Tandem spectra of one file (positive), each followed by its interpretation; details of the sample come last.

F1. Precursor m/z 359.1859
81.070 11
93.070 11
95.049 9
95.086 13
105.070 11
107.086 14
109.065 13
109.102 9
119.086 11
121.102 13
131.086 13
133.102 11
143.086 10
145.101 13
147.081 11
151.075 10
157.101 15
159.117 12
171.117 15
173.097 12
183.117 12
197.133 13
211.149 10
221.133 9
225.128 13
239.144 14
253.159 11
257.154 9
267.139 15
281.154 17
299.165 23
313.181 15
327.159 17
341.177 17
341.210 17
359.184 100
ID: The ion is C21H27O5+. RT 9.5 min.
Annotated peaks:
- 81.070 C6H9+
- 93.070 C7H9+
- 95.049 C6H7O+
- 95.086 C7H11+
- 105.070 C8H9+
- 107.086 C8H11+
- 109.065 C7H9O+
- 109.102 C8H13+
- 119.086 C9H11+
- 121.102 C9H13+
- 131.086 C10H11+
- 133.102 C10H13+
- 143.086 C11H11+
- 145.101 C11H13+
- 147.081 C10H11O+
- 151.075 C9H11O2+
- 157.101 C12H13+
- 159.117 C12H15+
- 171.117 C13H15+
- 173.097 C12H13O+
- 183.117 C14H15+
- 197.133 C15H17+
- 211.149 C16H19+
- 221.133 C17H17+
- 225.128 C16H17O+
- 239.144 C17H19O+
- 253.159 C18H21O+
- 257.154 C17H21O2+
- 267.139 C18H19O2+
- 281.154 C19H21O2+
- 299.165 C19H23O3+
- 313.181 C20H25O3+
- 327.159 C20H23O4+
- 359.184 C21H27O5+ (precursor)

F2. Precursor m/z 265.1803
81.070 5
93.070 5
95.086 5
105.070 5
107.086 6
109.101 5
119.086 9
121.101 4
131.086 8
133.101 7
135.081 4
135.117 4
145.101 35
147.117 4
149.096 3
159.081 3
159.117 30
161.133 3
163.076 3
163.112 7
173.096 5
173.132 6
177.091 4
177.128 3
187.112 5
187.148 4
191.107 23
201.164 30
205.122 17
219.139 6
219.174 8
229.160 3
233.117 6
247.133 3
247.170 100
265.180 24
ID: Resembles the [M+H]+ spectrum of parthenolide (C=C1C(=O)OC2C1CCC(C)=CCCC1(C)OC21, m/z 249.1485); the precursor differs by +CH4. 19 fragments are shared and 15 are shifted. Ion C16H25O3+, neutral C16H24O3. Treat the relationship as a lead only. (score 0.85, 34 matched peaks). RT 9.5 min.
Annotated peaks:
- 81.070 C6H9+
- 93.070 C7H9+
- 95.086 C7H11+
- 105.070 C8H9+
- 107.086 C8H11+
- 109.101 C8H13+
- 119.086 C9H11+
- 121.101 C9H13+
- 131.086 C10H11+
- 133.101 C10H13+
- 135.117 C10H15+
- 145.101 C11H13+
- 147.117 C11H15+
- 149.096 C10H13O+
- 159.117 C12H15+
- 161.133 C12H17+
- 163.112 C11H15O+
- 173.132 C13H17+
- 177.128 C12H17O+
- 187.112 C13H15O+
- 187.148 C14H19+
- 191.107 C12H15O2+
- 201.164 C15H21+
- 205.122 C13H17O2+
- 219.139 C14H19O2+
- 219.174 C15H23O+
- 229.160 C16H21O+
- 247.170 C16H23O2+
- 265.180 C16H25O3+ (precursor)

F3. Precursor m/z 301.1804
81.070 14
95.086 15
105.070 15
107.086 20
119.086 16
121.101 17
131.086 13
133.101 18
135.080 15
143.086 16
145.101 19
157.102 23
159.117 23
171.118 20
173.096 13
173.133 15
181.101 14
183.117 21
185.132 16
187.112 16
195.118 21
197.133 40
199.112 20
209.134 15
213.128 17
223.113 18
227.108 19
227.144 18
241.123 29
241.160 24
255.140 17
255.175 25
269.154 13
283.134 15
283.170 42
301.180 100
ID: The ion is C19H25O3+. RT 9.5 min.
Annotated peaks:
- 81.070 C6H9+
- 95.086 C7H11+
- 105.070 C8H9+
- 107.086 C8H11+
- 119.086 C9H11+
- 121.101 C9H13+
- 131.086 C10H11+
- 133.101 C10H13+
- 135.080 C9H11O+
- 143.086 C11H11+
- 145.101 C11H13+
- 157.102 C12H13+
- 159.117 C12H15+
- 171.118 C13H15+
- 173.096 C12H13O+
- 173.133 C13H17+
- 181.101 C14H13+
- 183.117 C14H15+
- 185.132 C14H17+
- 187.112 C13H15O+
- 195.118 C15H15+
- 197.133 C15H17+
- 199.112 C14H15O+
- 213.128 C15H17O+
- 223.113 C16H15O+
- 227.144 C16H19O+
- 241.123 C16H17O2+
- 241.160 C17H21O+
- 255.175 C18H23O+
- 269.154 C18H21O2+
- 283.170 C19H23O2+
- 301.180 C19H25O3+ (precursor)

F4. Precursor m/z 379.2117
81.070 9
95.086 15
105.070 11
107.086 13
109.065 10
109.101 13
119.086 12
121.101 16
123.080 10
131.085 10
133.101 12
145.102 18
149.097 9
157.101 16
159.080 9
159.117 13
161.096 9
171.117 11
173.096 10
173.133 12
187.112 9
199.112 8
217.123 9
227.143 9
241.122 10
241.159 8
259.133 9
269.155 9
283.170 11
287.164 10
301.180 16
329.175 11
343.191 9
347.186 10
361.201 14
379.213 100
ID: C21H31O6+; most likely C21H30O6 as [M+H]+. No structure assigned. RT 9.5 min.
Annotated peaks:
- 81.070 C6H9+
- 95.086 C7H11+
- 105.070 C8H9+
- 107.086 C8H11+
- 109.065 C7H9O+
- 109.101 C8H13+
- 119.086 C9H11+
- 121.101 C9H13+
- 123.080 C8H11O+
- 131.085 C10H11+
- 133.101 C10H13+
- 145.102 C11H13+
- 149.097 C10H13O+
- 157.101 C12H13+
- 159.080 C11H11O+
- 159.117 C12H15+
- 161.096 C11H13O+
- 171.117 C13H15+
- 173.096 C12H13O+
- 173.133 C13H17+
- 187.112 C13H15O+
- 199.112 C14H15O+
- 217.123 C14H17O2+
- 227.143 C16H19O+
- 241.159 C17H21O+
- 259.133 C16H19O3+
- 269.155 C18H21O2+
- 283.170 C19H23O2+
- 287.164 C18H23O3+
- 301.180 C19H25O3+
- 329.175 C20H25O4+
- 343.191 C21H27O4+
- 347.186 C20H27O5+
- 361.201 C21H29O5+
- 379.213 C21H31O6+ (precursor)

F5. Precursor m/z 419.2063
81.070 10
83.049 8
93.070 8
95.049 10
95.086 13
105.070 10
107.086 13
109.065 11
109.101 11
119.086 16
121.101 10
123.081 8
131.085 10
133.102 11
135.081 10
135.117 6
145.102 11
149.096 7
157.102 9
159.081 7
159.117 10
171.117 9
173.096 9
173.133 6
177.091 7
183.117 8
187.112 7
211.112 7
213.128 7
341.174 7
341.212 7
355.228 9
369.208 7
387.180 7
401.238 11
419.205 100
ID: The ion is C23H31O7+. Class: Prenol lipids. RT 9.6 min.
Annotated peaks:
- 81.070 C6H9+
- 83.049 C5H7O+
- 93.070 C7H9+
- 95.049 C6H7O+
- 95.086 C7H11+
- 105.070 C8H9+
- 107.086 C8H11+
- 109.065 C7H9O+
- 109.101 C8H13+
- 119.086 C9H11+
- 121.101 C9H13+
- 123.081 C8H11O+
- 131.085 C10H11+
- 133.102 C10H13+
- 135.081 C9H11O+
- 135.117 C10H15+
- 145.102 C11H13+
- 149.096 C10H13O+
- 157.102 C12H13+
- 159.081 C11H11O+
- 159.117 C12H15+
- 171.117 C13H15+
- 173.096 C12H13O+
- 173.133 C13H17+
- 177.091 C11H13O2+
- 183.117 C14H15+
- 187.112 C13H15O+
- 211.112 C15H15O+
- 213.128 C15H17O+
- 341.174 C21H25O4+
- 341.212 C22H29O3+
- 387.180 C22H27O6+
- 419.205 C23H31O7+ (precursor)

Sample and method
Source given for the study: environmental samples
MS platform: Q Exactive
Preparation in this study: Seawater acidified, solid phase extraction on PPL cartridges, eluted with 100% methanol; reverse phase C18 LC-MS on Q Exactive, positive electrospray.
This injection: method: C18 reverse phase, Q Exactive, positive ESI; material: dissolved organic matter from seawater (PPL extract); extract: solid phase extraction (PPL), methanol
Title: Lab ETNP 2017 and 2018
